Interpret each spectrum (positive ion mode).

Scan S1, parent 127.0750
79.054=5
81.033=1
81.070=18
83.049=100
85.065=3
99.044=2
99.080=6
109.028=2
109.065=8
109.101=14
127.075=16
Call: The ion is C7H11O2+. It comes off at 3.5 min.
Peak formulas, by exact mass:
  m/z 79.054 C6H7+ (loss of CH4O2)
  m/z 81.070 C6H9+ (loss of CH2O2)
  m/z 83.049 C5H7O+ (loss of C2H4O)
  m/z 99.080 C6H11O+ (loss of CO)
  m/z 109.065 C7H9O+ (loss of H2O)
  m/z 127.075 C7H11O2+ precursor

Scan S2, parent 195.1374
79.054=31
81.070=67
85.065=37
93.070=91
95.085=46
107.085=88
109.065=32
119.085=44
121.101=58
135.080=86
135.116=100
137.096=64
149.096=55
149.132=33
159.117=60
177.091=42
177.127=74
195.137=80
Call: The ion is C12H19O2+. It comes off at 3.5 min.
Peak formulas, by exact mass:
  m/z 79.054 C6H7+
  m/z 81.070 C6H9+
  m/z 85.065 C5H9O+
  m/z 93.070 C7H9+
  m/z 95.085 C7H11+
  m/z 107.085 C8H11+ (loss of C4H8O2)
  m/z 109.065 C7H9O+ (loss of C5H10O)
  m/z 119.085 C9H11+ (loss of C3H8O2)
  m/z 121.101 C9H13+ (loss of C3H6O2)
  m/z 135.080 C9H11O+ (loss of C3H8O)
  m/z 135.116 C10H15+ (loss of C2H4O2)
  m/z 137.096 C9H13O+ (loss of C3H6O)
  m/z 149.096 C10H13O+ (loss of C2H6O)
  m/z 149.132 C11H17+ (loss of CH2O2)
  m/z 159.117 C12H15+ (loss of 2 H2O)
  m/z 177.127 C12H17O+ (loss of H2O)
  m/z 195.137 C12H19O2+ precursor

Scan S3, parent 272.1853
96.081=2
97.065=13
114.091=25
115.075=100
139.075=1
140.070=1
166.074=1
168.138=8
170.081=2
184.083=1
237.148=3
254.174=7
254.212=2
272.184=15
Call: The ion is C14H26NO4+. It comes off at 3.5 min.
Peak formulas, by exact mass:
  m/z 97.065 C6H9O+
  m/z 114.091 C6H12NO+
  m/z 115.075 C6H11O2+
  m/z 168.138 C10H18NO+
  m/z 254.174 C14H24NO3+ (loss of H2O)
  m/z 272.184 C14H26NO4+ precursor

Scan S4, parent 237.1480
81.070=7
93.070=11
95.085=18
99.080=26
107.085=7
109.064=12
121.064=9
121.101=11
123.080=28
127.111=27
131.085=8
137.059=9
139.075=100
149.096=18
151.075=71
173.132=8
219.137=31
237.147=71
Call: The ion is C14H21O3+. It comes off at 3.5 min.
Peak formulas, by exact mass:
  m/z 81.070 C6H9+
  m/z 93.070 C7H9+
  m/z 95.085 C7H11+
  m/z 99.080 C6H11O+
  m/z 107.085 C8H11+
  m/z 109.064 C7H9O+
  m/z 121.064 C8H9O+
  m/z 121.101 C9H13+
  m/z 123.080 C8H11O+
  m/z 127.111 C8H15O+
  m/z 131.085 C10H11+
  m/z 137.059 C8H9O2+
  m/z 139.075 C8H11O2+ (loss of C6H10O)
  m/z 149.096 C10H13O+ (loss of C4H8O2)
  m/z 151.075 C9H11O2+ (loss of C5H10O)
  m/z 173.132 C13H17+ (loss of CH2O2 + H2O)
  m/z 219.137 C14H19O2+ (loss of H2O)
  m/z 237.147 C14H21O3+ precursor

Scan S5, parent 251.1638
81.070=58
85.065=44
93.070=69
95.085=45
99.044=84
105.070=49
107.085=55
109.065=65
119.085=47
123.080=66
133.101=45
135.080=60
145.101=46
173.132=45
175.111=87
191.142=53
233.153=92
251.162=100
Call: Likely formula C15H22O3 ([M+H]+, ion C15H23O3+). It comes off at 3.5 min.
Peak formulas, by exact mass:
  m/z 81.070 C6H9+
  m/z 85.065 C5H9O+
  m/z 93.070 C7H9+
  m/z 95.085 C7H11+
  m/z 99.044 C5H7O2+
  m/z 105.070 C8H9+
  m/z 107.085 C8H11+
  m/z 109.065 C7H9O+
  m/z 119.085 C9H11+
  m/z 123.080 C8H11O+
  m/z 133.101 C10H13+
  m/z 135.080 C9H11O+
  m/z 145.101 C11H13+
  m/z 173.132 C13H17+ (loss of C2H6O3)
  m/z 175.111 C12H15O+ (loss of C3H8O2)
  m/z 191.142 C13H19O+ (loss of C2H4O2)
  m/z 233.153 C15H21O2+ (loss of H2O)
  m/z 251.162 C15H23O3+ precursor

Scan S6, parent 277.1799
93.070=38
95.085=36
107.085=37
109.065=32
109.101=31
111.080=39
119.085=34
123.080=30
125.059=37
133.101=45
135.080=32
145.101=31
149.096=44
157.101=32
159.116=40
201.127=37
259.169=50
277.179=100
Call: The ion is C17H25O3+. It comes off at 3.5 min.
Peak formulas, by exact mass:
  m/z 93.070 C7H9+
  m/z 95.085 C7H11+
  m/z 107.085 C8H11+
  m/z 109.065 C7H9O+
  m/z 109.101 C8H13+
  m/z 111.080 C7H11O+
  m/z 119.085 C9H11+
  m/z 123.080 C8H11O+
  m/z 125.059 C7H9O2+
  m/z 133.101 C10H13+
  m/z 135.080 C9H11O+
  m/z 145.101 C11H13+
  m/z 149.096 C10H13O+
  m/z 157.101 C12H13+
  m/z 159.116 C12H15+
  m/z 201.127 C14H17O+ (loss of C3H8O2)
  m/z 259.169 C17H23O2+ (loss of H2O)
  m/z 277.179 C17H25O3+ precursor

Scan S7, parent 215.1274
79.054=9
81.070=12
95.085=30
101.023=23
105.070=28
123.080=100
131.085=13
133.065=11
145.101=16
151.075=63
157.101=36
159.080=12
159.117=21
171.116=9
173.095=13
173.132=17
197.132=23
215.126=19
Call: Likely formula C11H18O4 ([M+H]+, ion C11H19O4+). It comes off at 3.5 min.
Peak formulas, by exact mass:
  m/z 79.054 C6H7+
  m/z 81.070 C6H9+
  m/z 95.085 C7H11+
  m/z 101.023 C4H5O3+
  m/z 105.070 C8H9+
  m/z 123.080 C8H11O+ (loss of C3H8O3)
  m/z 131.085 C10H11+ (loss of CH8O4)
  m/z 133.065 C9H9O+ (loss of C2H10O3)
  m/z 151.075 C9H11O2+ (loss of C2H8O2)
  m/z 215.126 C11H19O4+ precursor

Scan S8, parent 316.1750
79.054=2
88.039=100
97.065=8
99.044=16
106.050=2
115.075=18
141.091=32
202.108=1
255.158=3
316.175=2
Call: Formula only (level 4): ion C15H26NO6+; adduct uncertain. It comes off at 3.6 min.
Peak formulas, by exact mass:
  m/z 88.039 C3H6NO2+
  m/z 97.065 C6H9O+
  m/z 99.044 C5H7O2+
  m/z 115.075 C6H11O2+
  m/z 141.091 C8H13O2+
  m/z 316.175 C15H26NO6+ precursor

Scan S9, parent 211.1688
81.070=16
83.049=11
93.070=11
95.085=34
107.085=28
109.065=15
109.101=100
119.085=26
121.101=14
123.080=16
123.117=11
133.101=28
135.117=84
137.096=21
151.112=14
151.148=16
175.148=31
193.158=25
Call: The ion is C13H23O2+. It comes off at 3.6 min.
Peak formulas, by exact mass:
  m/z 81.070 C6H9+
  m/z 83.049 C5H7O+
  m/z 93.070 C7H9+
  m/z 95.085 C7H11+
  m/z 107.085 C8H11+
  m/z 109.065 C7H9O+
  m/z 109.101 C8H13+
  m/z 121.101 C9H13+ (loss of C4H10O2)
  m/z 123.080 C8H11O+ (loss of C5H12O)
  m/z 123.117 C9H15+ (loss of C4H8O2)
  m/z 133.101 C10H13+ (loss of C3H10O2)
  m/z 135.117 C10H15+ (loss of C3H8O2)
  m/z 137.096 C9H13O+ (loss of C4H10O)
  m/z 151.112 C10H15O+ (loss of C3H8O)
  m/z 151.148 C11H19+ (loss of C2H4O2)
  m/z 175.148 C13H19+ (loss of 2 H2O)
  m/z 193.158 C13H21O+ (loss of H2O)

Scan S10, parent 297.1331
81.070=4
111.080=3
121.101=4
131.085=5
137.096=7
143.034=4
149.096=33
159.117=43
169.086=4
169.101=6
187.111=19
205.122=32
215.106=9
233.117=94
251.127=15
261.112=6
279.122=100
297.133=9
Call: The ion is C15H21O6+. It comes off at 3.6 min.
Peak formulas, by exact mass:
  m/z 121.101 C9H13+
  m/z 131.085 C10H11+
  m/z 137.096 C9H13O+
  m/z 149.096 C10H13O+
  m/z 159.117 C12H15+
  m/z 169.086 C9H13O3+
  m/z 169.101 C13H13+
  m/z 187.111 C13H15O+
  m/z 205.122 C13H17O2+ (loss of C2H4O4)
  m/z 215.106 C14H15O2+ (loss of CH6O4)
  m/z 233.117 C14H17O3+ (loss of CH2O2 + H2O)
  m/z 251.127 C14H19O4+ (loss of CH2O2)
  m/z 261.112 C15H17O4+ (loss of 2 H2O)
  m/z 279.122 C15H19O5+ (loss of H2O)
  m/z 297.133 C15H21O6+ precursor

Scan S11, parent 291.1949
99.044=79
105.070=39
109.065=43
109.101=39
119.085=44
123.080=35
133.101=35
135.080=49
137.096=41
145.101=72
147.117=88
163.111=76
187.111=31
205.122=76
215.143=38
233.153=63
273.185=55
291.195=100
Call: The ion is C18H27O3+. It comes off at 3.6 min.
Peak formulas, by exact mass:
  m/z 99.044 C5H7O2+
  m/z 105.070 C8H9+
  m/z 109.065 C7H9O+
  m/z 109.101 C8H13+
  m/z 119.085 C9H11+
  m/z 123.080 C8H11O+
  m/z 133.101 C10H13+
  m/z 135.080 C9H11O+
  m/z 137.096 C9H13O+
  m/z 145.101 C11H13+
  m/z 147.117 C11H15+
  m/z 163.111 C11H15O+
  m/z 187.111 C13H15O+
  m/z 205.122 C13H17O2+ (loss of C5H10O)
  m/z 215.143 C15H19O+ (loss of C3H8O2)
  m/z 233.153 C15H21O2+ (loss of C3H6O)
  m/z 273.185 C18H25O2+ (loss of H2O)
  m/z 291.195 C18H27O3+ precursor

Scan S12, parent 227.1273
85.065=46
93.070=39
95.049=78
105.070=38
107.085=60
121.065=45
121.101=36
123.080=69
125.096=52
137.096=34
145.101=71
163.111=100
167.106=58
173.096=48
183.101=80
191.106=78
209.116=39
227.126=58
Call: The ion is C12H19O4+. It comes off at 3.7 min.
Peak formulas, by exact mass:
  m/z 85.065 C5H9O+
  m/z 93.070 C7H9+
  m/z 95.049 C6H7O+
  m/z 105.070 C8H9+
  m/z 107.085 C8H11+
  m/z 121.065 C8H9O+
  m/z 121.101 C9H13+
  m/z 123.080 C8H11O+
  m/z 137.096 C9H13O+ (loss of C3H6O3)
  m/z 145.101 C11H13+ (loss of CH6O4)
  m/z 163.111 C11H15O+ (loss of CH2O2 + H2O)
  m/z 167.106 C10H15O2+ (loss of C2H4O2)
  m/z 173.096 C12H13O+ (loss of 3 H2O)
  m/z 183.101 C10H15O3+ (loss of C2H4O)
  m/z 191.106 C12H15O2+ (loss of 2 H2O)
  m/z 209.116 C12H17O3+ (loss of H2O)
  m/z 227.126 C12H19O4+ precursor

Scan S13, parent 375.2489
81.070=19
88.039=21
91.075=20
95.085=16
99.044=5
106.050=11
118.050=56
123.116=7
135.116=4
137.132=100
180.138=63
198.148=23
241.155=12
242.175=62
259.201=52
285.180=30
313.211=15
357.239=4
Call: Likely formula C18H34N2O6 ([M+H]+, ion C18H35N2O6+). It comes off at 3.7 min.
Peak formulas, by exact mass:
  m/z 81.070 C6H9+
  m/z 88.039 C3H6NO2+
  m/z 91.075 C4H11O2+
  m/z 95.085 C7H11+
  m/z 99.044 C5H7O2+
  m/z 106.050 C3H8NO3+
  m/z 118.050 C4H8NO3+
  m/z 123.116 C9H15+
  m/z 137.132 C10H17+
  m/z 180.138 C11H18NO+
  m/z 198.148 C11H20NO2+
  m/z 241.155 C12H21N2O3+
  m/z 242.175 C13H24NO3+
  m/z 259.201 C13H27N2O3+
  m/z 285.180 C14H25N2O4+ (loss of C4H10O2)
  m/z 313.211 C16H29N2O4+ (loss of C2H6O2)
  m/z 357.239 C18H33N2O5+ (loss of H2O)

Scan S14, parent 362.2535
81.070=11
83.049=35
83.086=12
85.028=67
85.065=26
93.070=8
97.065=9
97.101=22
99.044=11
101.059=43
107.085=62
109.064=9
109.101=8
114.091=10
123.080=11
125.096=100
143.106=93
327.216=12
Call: Likely formula C18H32O6 ([M+NH4]+, ion C18H36NO6+). It comes off at 3.7 min.
Peak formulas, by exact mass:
  m/z 81.070 C6H9+
  m/z 83.049 C5H7O+
  m/z 83.086 C6H11+
  m/z 85.028 C4H5O2+
  m/z 85.065 C5H9O+
  m/z 93.070 C7H9+
  m/z 97.065 C6H9O+
  m/z 97.101 C7H13+
  m/z 99.044 C5H7O2+
  m/z 101.059 C5H9O2+
  m/z 107.085 C8H11+
  m/z 109.064 C7H9O+
  m/z 109.101 C8H13+
  m/z 123.080 C8H11O+
  m/z 143.106 C8H15O2+
  m/z 327.216 C18H31O5+ (loss of H2O + NH3)

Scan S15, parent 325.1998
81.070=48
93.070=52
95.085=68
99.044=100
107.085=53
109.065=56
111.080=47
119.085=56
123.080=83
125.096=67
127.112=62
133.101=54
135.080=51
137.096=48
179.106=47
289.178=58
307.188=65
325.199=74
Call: The ion is C18H29O5+. It comes off at 3.7 min.
Peak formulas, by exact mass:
  m/z 81.070 C6H9+
  m/z 93.070 C7H9+
  m/z 95.085 C7H11+
  m/z 99.044 C5H7O2+
  m/z 107.085 C8H11+
  m/z 109.065 C7H9O+
  m/z 111.080 C7H11O+
  m/z 119.085 C9H11+
  m/z 123.080 C8H11O+
  m/z 127.112 C8H15O+
  m/z 133.101 C10H13+
  m/z 135.080 C9H11O+
  m/z 137.096 C9H13O+
  m/z 179.106 C11H15O2+
  m/z 289.178 C18H25O3+ (loss of 2 H2O)
  m/z 325.199 C18H29O5+ precursor

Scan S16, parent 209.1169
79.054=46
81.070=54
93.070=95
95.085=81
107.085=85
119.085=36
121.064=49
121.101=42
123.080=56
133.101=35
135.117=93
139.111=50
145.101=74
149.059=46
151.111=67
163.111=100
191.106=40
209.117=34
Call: The ion is C12H17O3+. It comes off at 3.7 min.
Peak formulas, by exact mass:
  m/z 79.054 C6H7+
  m/z 81.070 C6H9+
  m/z 93.070 C7H9+
  m/z 95.085 C7H11+
  m/z 107.085 C8H11+
  m/z 119.085 C9H11+ (loss of C3H6O3)
  m/z 121.064 C8H9O+ (loss of C4H8O2)
  m/z 121.101 C9H13+ (loss of C3H4O3)
  m/z 123.080 C8H11O+ (loss of C4H6O2)
  m/z 133.101 C10H13+ (loss of C2H4O3)
  m/z 135.117 C10H15+ (loss of C2H2O3)
  m/z 139.111 C9H15O+ (loss of C3H2O2)
  m/z 145.101 C11H13+ (loss of CH2O2 + H2O)
  m/z 149.059 C9H9O2+ (loss of C3H8O)
  m/z 151.111 C10H15O+ (loss of C2H2O2)
  m/z 163.111 C11H15O+ (loss of CH2O2)
  m/z 191.106 C12H15O2+ (loss of H2O)
  m/z 209.117 C12H17O3+ precursor

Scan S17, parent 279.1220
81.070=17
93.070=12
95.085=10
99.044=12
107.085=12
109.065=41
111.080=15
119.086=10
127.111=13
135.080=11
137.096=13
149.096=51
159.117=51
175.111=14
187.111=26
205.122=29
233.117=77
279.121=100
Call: The ion is C15H19O5+. It comes off at 3.7 min.
Peak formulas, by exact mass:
  m/z 81.070 C6H9+
  m/z 93.070 C7H9+
  m/z 95.085 C7H11+
  m/z 99.044 C5H7O2+
  m/z 107.085 C8H11+
  m/z 109.065 C7H9O+
  m/z 111.080 C7H11O+
  m/z 119.086 C9H11+
  m/z 127.111 C8H15O+
  m/z 135.080 C9H11O+
  m/z 137.096 C9H13O+
  m/z 149.096 C10H13O+
  m/z 159.117 C12H15+
  m/z 175.111 C12H15O+
  m/z 187.111 C13H15O+ (loss of C2H4O4)
  m/z 205.122 C13H17O2+ (loss of C2H2O3)
  m/z 233.117 C14H17O3+ (loss of CH2O2)
  m/z 279.121 C15H19O5+ precursor

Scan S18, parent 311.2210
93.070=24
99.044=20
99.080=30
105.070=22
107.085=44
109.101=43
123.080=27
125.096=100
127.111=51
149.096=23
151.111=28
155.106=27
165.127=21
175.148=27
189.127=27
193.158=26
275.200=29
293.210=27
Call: The ion is C18H31O4+. It comes off at 3.7 min.
Peak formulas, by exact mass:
  m/z 93.070 C7H9+
  m/z 99.044 C5H7O2+
  m/z 99.080 C6H11O+
  m/z 105.070 C8H9+
  m/z 107.085 C8H11+
  m/z 109.101 C8H13+
  m/z 123.080 C8H11O+
  m/z 127.111 C8H15O+
  m/z 149.096 C10H13O+
  m/z 151.111 C10H15O+
  m/z 155.106 C9H15O2+
  m/z 165.127 C11H17O+
  m/z 175.148 C13H19+
  m/z 193.158 C13H21O+
  m/z 275.200 C18H27O2+ (loss of 2 H2O)
  m/z 293.210 C18H29O3+ (loss of H2O)

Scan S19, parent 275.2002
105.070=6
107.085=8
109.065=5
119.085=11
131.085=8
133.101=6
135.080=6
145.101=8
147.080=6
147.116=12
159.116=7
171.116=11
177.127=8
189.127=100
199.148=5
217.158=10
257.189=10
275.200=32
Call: The ion is C18H27O2+. It comes off at 3.8 min.
Peak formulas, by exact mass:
  m/z 105.070 C8H9+
  m/z 107.085 C8H11+
  m/z 109.065 C7H9O+
  m/z 119.085 C9H11+
  m/z 131.085 C10H11+
  m/z 133.101 C10H13+
  m/z 135.080 C9H11O+
  m/z 145.101 C11H13+
  m/z 147.080 C10H11O+
  m/z 147.116 C11H15+
  m/z 159.116 C12H15+
  m/z 171.116 C13H15+
  m/z 177.127 C12H17O+ (loss of C6H10O)
  m/z 189.127 C13H17O+ (loss of C5H10O)
  m/z 199.148 C15H19+ (loss of C3H8O2)
  m/z 217.158 C15H21O+ (loss of C3H6O)
  m/z 257.189 C18H25O+ (loss of H2O)
  m/z 275.200 C18H27O2+ precursor

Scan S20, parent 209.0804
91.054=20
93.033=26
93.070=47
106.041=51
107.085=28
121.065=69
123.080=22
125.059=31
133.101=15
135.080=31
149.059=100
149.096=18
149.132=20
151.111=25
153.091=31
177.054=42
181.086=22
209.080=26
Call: The ion is C11H13O4+. It comes off at 3.8 min.
Peak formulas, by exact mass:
  m/z 91.054 C7H7+
  m/z 93.033 C6H5O+
  m/z 93.070 C7H9+
  m/z 106.041 C7H6O+•
  m/z 107.085 C8H11+
  m/z 121.065 C8H9O+ (loss of C3H4O3)
  m/z 123.080 C8H11O+ (loss of C3H2O3)
  m/z 125.059 C7H9O2+ (loss of C4H4O2)
  m/z 135.080 C9H11O+ (loss of C2H2O3)
  m/z 149.059 C9H9O2+ (loss of C2H4O2)
  m/z 153.091 C9H13O2+ (loss of C2O2)
  m/z 177.054 C10H9O3+ (loss of CH4O)
  m/z 181.086 C10H13O3+ (loss of CO)
  m/z 209.080 C11H13O4+ precursor

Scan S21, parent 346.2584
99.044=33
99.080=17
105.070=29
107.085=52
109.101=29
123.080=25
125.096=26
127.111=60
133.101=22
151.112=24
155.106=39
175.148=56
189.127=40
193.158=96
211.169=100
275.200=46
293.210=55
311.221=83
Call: Likely formula C18H32O5 ([M+NH4]+, ion C18H36NO5+). It comes off at 3.8 min.
Peak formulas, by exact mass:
  m/z 99.044 C5H7O2+
  m/z 99.080 C6H11O+
  m/z 105.070 C8H9+
  m/z 107.085 C8H11+
  m/z 109.101 C8H13+
  m/z 123.080 C8H11O+
  m/z 127.111 C8H15O+
  m/z 133.101 C10H13+
  m/z 151.112 C10H15O+
  m/z 155.106 C9H15O2+
  m/z 175.148 C13H19+
  m/z 189.127 C13H17O+
  m/z 211.169 C13H23O2+
  m/z 275.200 C18H27O2+ (loss of H9NO3)
  m/z 293.210 C18H29O3+ (loss of 2 H2O + NH3)
  m/z 311.221 C18H31O4+ (loss of H2O + NH3)

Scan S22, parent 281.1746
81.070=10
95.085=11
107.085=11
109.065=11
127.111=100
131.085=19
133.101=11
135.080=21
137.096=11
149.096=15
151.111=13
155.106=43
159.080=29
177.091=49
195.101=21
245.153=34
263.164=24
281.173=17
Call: The ion is C16H25O4+. It comes off at 3.8 min.
Peak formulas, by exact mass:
  m/z 81.070 C6H9+
  m/z 95.085 C7H11+
  m/z 107.085 C8H11+
  m/z 109.065 C7H9O+
  m/z 127.111 C8H15O+
  m/z 131.085 C10H11+
  m/z 133.101 C10H13+
  m/z 135.080 C9H11O+
  m/z 137.096 C9H13O+
  m/z 149.096 C10H13O+
  m/z 151.111 C10H15O+
  m/z 155.106 C9H15O2+
  m/z 177.091 C11H13O2+
  m/z 195.101 C11H15O3+ (loss of C5H10O)
  m/z 245.153 C16H21O2+ (loss of 2 H2O)
  m/z 263.164 C16H23O3+ (loss of H2O)
  m/z 281.173 C16H25O4+ precursor

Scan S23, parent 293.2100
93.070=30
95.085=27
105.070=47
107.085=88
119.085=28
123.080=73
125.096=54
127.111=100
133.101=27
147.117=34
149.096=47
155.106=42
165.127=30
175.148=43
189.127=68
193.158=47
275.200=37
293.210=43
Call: The ion is C18H29O3+. It comes off at 3.8 min.
Peak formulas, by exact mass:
  m/z 93.070 C7H9+
  m/z 95.085 C7H11+
  m/z 105.070 C8H9+
  m/z 107.085 C8H11+
  m/z 119.085 C9H11+
  m/z 123.080 C8H11O+
  m/z 127.111 C8H15O+
  m/z 133.101 C10H13+
  m/z 147.117 C11H15+
  m/z 149.096 C10H13O+
  m/z 155.106 C9H15O2+
  m/z 165.127 C11H17O+
  m/z 175.148 C13H19+
  m/z 189.127 C13H17O+
  m/z 193.158 C13H21O+
  m/z 275.200 C18H27O2+ (loss of H2O)
  m/z 293.210 C18H29O3+ precursor

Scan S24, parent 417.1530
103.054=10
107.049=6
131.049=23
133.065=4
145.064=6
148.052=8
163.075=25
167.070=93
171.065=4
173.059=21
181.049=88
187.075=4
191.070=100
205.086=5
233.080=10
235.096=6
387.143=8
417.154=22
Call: The ion is C22H25O8+. Class: Furanoid lignans. It comes off at 3.8 min.
Peak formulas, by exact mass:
  m/z 103.054 C8H7+
  m/z 107.049 C7H7O+
  m/z 131.049 C9H7O+
  m/z 145.064 C10H9O+
  m/z 163.075 C10H11O2+
  m/z 167.070 C9H11O3+
  m/z 173.059 C11H9O2+
  m/z 181.049 C9H9O4+
  m/z 191.070 C11H11O3+
  m/z 205.086 C12H13O3+
  m/z 233.080 C13H13O4+
  m/z 235.096 C13H15O4+
  m/z 387.143 C21H23O7+ (loss of CH2O)
  m/z 417.154 C22H25O8+ precursor

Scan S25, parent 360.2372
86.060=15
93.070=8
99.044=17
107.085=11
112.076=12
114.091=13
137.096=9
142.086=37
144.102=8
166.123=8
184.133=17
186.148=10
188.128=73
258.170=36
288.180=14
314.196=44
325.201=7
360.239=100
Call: Best ion formula, uncertain: C18H34NO6+. It comes off at 3.8 min.
Peak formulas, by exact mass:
  m/z 86.060 C4H8NO+
  m/z 93.070 C7H9+
  m/z 99.044 C5H7O2+
  m/z 107.085 C8H11+
  m/z 112.076 C6H10NO+
  m/z 114.091 C6H12NO+
  m/z 137.096 C9H13O+
  m/z 142.086 C7H12NO2+
  m/z 144.102 C7H14NO2+
  m/z 166.123 C10H16NO+
  m/z 184.133 C10H18NO2+
  m/z 186.148 C10H20NO2+
  m/z 188.128 C9H18NO3+
  m/z 258.170 C13H24NO4+
  m/z 288.180 C14H26NO5+ (loss of C4H8O)
  m/z 314.196 C16H28NO5+ (loss of C2H6O)
  m/z 325.201 C18H29O5+ (loss of H2O + NH3)
  m/z 360.239 C18H34NO6+ precursor

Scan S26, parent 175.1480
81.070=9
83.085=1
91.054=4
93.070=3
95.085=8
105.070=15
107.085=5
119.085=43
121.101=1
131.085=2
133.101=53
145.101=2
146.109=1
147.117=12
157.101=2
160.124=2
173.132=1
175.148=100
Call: The ion is C13H19+. It comes off at 3.9 min.
Peak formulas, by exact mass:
  m/z 81.070 C6H9+ (loss of C7H10)
  m/z 91.054 C7H7+ (loss of C6H12)
  m/z 93.070 C7H9+ (loss of C6H10)
  m/z 95.085 C7H11+ (loss of C6H8)
  m/z 105.070 C8H9+ (loss of C5H10)
  m/z 107.085 C8H11+ (loss of C5H8)
  m/z 119.085 C9H11+ (loss of C4H8)
  m/z 131.085 C10H11+ (loss of C3H8)
  m/z 133.101 C10H13+ (loss of C3H6)
  m/z 147.117 C11H15+ (loss of C2H4)
  m/z 175.148 C13H19+ precursor
Chance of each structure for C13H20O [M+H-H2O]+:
  2,5,5-trimethyl-1,3,6,7-tetrahydronaphthalen-2-ol, CC1(O)CC=C2C(=CCCC2(C)C)C1 0.12
  CC1=CC2=CC(O)CC(C)(C)C2CC1 (in silico) 0.03
  not listed 0.85

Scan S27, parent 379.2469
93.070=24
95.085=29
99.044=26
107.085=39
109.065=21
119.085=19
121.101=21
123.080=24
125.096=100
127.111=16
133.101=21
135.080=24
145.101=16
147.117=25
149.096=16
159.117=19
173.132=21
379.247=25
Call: The ion is C22H35O5+. It comes off at 3.9 min.
Peak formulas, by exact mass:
  m/z 93.070 C7H9+
  m/z 95.085 C7H11+
  m/z 99.044 C5H7O2+
  m/z 107.085 C8H11+
  m/z 109.065 C7H9O+
  m/z 119.085 C9H11+
  m/z 121.101 C9H13+
  m/z 123.080 C8H11O+
  m/z 127.111 C8H15O+
  m/z 133.101 C10H13+
  m/z 135.080 C9H11O+
  m/z 145.101 C11H13+
  m/z 147.117 C11H15+
  m/z 149.096 C10H13O+
  m/z 159.117 C12H15+
  m/z 173.132 C13H17+
  m/z 379.247 C22H35O5+ precursor

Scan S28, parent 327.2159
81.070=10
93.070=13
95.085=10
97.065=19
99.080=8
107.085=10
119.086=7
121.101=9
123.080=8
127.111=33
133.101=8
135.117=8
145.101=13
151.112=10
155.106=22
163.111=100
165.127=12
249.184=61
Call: The ion is C18H31O5+. It comes off at 3.9 min.
Peak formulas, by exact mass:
  m/z 81.070 C6H9+
  m/z 93.070 C7H9+
  m/z 95.085 C7H11+
  m/z 97.065 C6H9O+
  m/z 99.080 C6H11O+
  m/z 107.085 C8H11+
  m/z 119.086 C9H11+
  m/z 121.101 C9H13+
  m/z 123.080 C8H11O+
  m/z 127.111 C8H15O+
  m/z 133.101 C10H13+
  m/z 135.117 C10H15+
  m/z 145.101 C11H13+
  m/z 151.112 C10H15O+
  m/z 155.106 C9H15O2+
  m/z 163.111 C11H15O+
  m/z 165.127 C11H17O+
  m/z 249.184 C16H25O2+ (loss of C2H6O3)

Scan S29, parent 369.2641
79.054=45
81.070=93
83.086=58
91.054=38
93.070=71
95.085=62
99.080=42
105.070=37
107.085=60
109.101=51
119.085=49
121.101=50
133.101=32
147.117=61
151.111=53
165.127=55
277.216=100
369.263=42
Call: Level 3: related to MG 18:3, with +O (+15.9949 Da). So [M+H]+ of C21H36O5. Treat the relationship as a lead only. It comes off at 3.9 min.
Peak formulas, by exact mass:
  m/z 79.054 C6H7+
  m/z 81.070 C6H9+
  m/z 83.086 C6H11+
  m/z 91.054 C7H7+
  m/z 93.070 C7H9+
  m/z 95.085 C7H11+
  m/z 99.080 C6H11O+
  m/z 105.070 C8H9+
  m/z 107.085 C8H11+
  m/z 109.101 C8H13+
  m/z 119.085 C9H11+
  m/z 121.101 C9H13+
  m/z 133.101 C10H13+
  m/z 147.117 C11H15+
  m/z 151.111 C10H15O+
  m/z 165.127 C11H17O+
  m/z 277.216 C18H29O2+ (loss of C3H8O3)
  m/z 369.263 C21H37O5+ precursor

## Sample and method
Source given for the study: Homo sapiens
MS platform: Q Exactive
Setting: house
Extract: ethanol
Material: surface swab
Study: Homechem LCMS data
